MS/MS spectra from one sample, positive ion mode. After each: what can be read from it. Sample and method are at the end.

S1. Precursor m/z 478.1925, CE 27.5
195.1018=100.0 C11H15O3+,
107.0496=24.9 C7H7O+,
163.0757=16.9 C10H11O2+,
167.0705=14.4 C9H11O3+,
135.0807=11.6 C9H11O+,
85.0292=6.1 C4H5O2+,
105.0704=3.4,
127.0391=3.0,
81.0340=2.9,
97.0289=2.8,
69.0342=2.7,
79.0549=2.7,
154.0627=2.7,
103.0547=2.6,
87.0083=2.3,
128.0704=2.1,
91.0548=1.9,
105.0187=1.8,
109.0288=1.8,
95.0498=1.7,
180.0778=1.6,
99.0445=1.5,
72.0815=1.4,
84.0813=1.4,
121.0649=1.4,
147.0445=1.4,
434.2072=1.4,
145.0499=1.3
Call: Likely formula C20H28O12 ([M+NH4]+, ion C20H32NO12+). Estimated probability 1.00.

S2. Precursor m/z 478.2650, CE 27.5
85.0291=100.0 C4H5O2+,
69.0707=97.7 C5H9+,
127.0391=80.0 C6H7O3+,
195.1748=71.9 C13H23O+,
105.0186=68.9 C3H5O4+,
213.1851=57.6 C13H25O2+,
87.0082=48.3 C3H3O3+,
177.1638=46.3 C13H21+,
109.0289=45.0 C6H5O2+,
139.1122=40.5 C9H15O+,
69.0344=39.6 C4H5O+,
97.0289=35.6 C5H5O2+,
111.1173=31.2 C8H15+,
231.0502=25.5 C9H11O7+,
81.0341=23.2 C5H5O+,
145.0496=21.7 C6H9O4+,
57.0707=19.8 C4H9+,
95.0859=19.2 C7H11+,
121.1014=18.7 C9H13+,
416.2436=18.7,
55.0550=15.1 C4H7+,
97.1018=14.5 C7H13+,
81.0705=14.0 C6H9+,
99.0443=13.9 C5H7O2+,
53.0394=13.5 C4H5+,
137.1330=12.0 C10H17+,
435.1987=12.0,
105.0703=11.2 C8H9+
Call: Likely formula C22H36O10 ([M+NH4]+, ion C22H40NO10+). Estimated probability 0.93.

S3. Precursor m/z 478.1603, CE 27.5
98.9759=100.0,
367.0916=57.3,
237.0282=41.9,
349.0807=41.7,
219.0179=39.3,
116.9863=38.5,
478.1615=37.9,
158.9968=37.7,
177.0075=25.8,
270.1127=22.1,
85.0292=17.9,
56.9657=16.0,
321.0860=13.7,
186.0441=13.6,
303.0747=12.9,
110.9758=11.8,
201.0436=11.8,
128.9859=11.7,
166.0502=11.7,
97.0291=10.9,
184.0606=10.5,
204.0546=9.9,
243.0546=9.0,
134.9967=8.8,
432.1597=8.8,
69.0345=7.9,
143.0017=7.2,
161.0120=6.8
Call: Unknown.

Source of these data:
Species named by the depositors: Amorpha fruticosa
Mass spectrometer: Q Exactive
Data set: Reference metabolome of Amorpha fruticosa, several tissues, redundant spectra removed
